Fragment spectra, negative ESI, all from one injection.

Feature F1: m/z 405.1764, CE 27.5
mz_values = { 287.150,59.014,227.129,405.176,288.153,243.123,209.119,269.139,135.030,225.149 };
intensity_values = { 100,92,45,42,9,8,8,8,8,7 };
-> Composition C18H29O10-; not identified further.
Peak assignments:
- 405.176 C18H29O10- precursor
- 287.150 C14H23O6- loss of C4H6O4
- 269.139 C14H21O5- loss of C4H8O5
- 243.123 C12H19O5- loss of C6H10O5
- 227.129 C12H19O4- loss of C6H10O6
- 225.149 C13H21O3- loss of C5H8O7
- 209.119 C12H17O3- loss of C6H12O7
- 135.030 C4H7O5-
- 59.014 C2H3O2-

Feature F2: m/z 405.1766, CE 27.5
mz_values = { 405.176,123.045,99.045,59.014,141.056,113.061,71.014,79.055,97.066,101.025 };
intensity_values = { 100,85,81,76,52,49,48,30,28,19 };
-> Composition C18H29O10-; not identified further.
Peak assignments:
- 405.176 C18H29O10- precursor
- 141.056 C7H9O3-
- 123.045 C7H7O2-
- 113.061 C6H9O2-
- 101.025 C4H5O3-
- 99.045 C5H7O2-
- 97.066 C6H9O-
- 79.055 C6H7-
- 71.014 C3H3O2-
- 59.014 C2H3O2-

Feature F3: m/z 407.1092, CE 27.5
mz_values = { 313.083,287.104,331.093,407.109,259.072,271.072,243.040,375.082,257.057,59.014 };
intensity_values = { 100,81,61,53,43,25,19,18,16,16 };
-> Ion C18H19N2O9-, likely [M-H]- of C18H20N2O9; structure open.
Peak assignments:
- 407.109 C18H19N2O9- precursor
- 331.093 C16H15N2O6- loss of C2H4O3
- 313.083 C16H13N2O5- loss of C2H6O4
- 287.104 C15H15N2O4- loss of C3H4O5
- 271.072 C14H11N2O4- loss of C4H8O5
- 259.072 C13H11N2O4- loss of C5H8O5
- 257.057 C13H9N2O4- loss of C5H10O5
- 59.014 C2H3O2-

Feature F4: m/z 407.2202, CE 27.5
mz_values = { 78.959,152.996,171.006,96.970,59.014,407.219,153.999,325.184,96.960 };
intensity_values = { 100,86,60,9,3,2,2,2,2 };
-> Lipid LPA 16:1 (C19H37O7P, [M-H]-); chains and positions are not fixed.
Peak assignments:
- 407.219 C19H36O7P- precursor
- 171.006 C3H8O6P-
- 152.996 C3H6O5P-
- 96.970 H2O4P-
- 78.959 O3P-

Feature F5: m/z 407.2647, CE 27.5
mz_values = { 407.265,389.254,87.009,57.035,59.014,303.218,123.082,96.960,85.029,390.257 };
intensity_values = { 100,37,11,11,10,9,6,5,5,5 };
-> Tentative composition C20H39O8-.
Peak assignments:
- 407.265 C20H39O8- precursor
- 389.254 C20H37O7- loss of H2O
- 303.218 C16H31O5- loss of C4H8O3
- 123.082 C8H11O-
- 87.009 C3H3O3-
- 85.029 C4H5O2-
- 59.014 C2H3O2-
- 57.035 C3H5O-

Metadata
Species named by the depositors: Calliandra haematocephala
Acquired on: Q Exactive
Study: Reference metabolome of Calliandra haematocephala, several tissues, redundant spectra removed
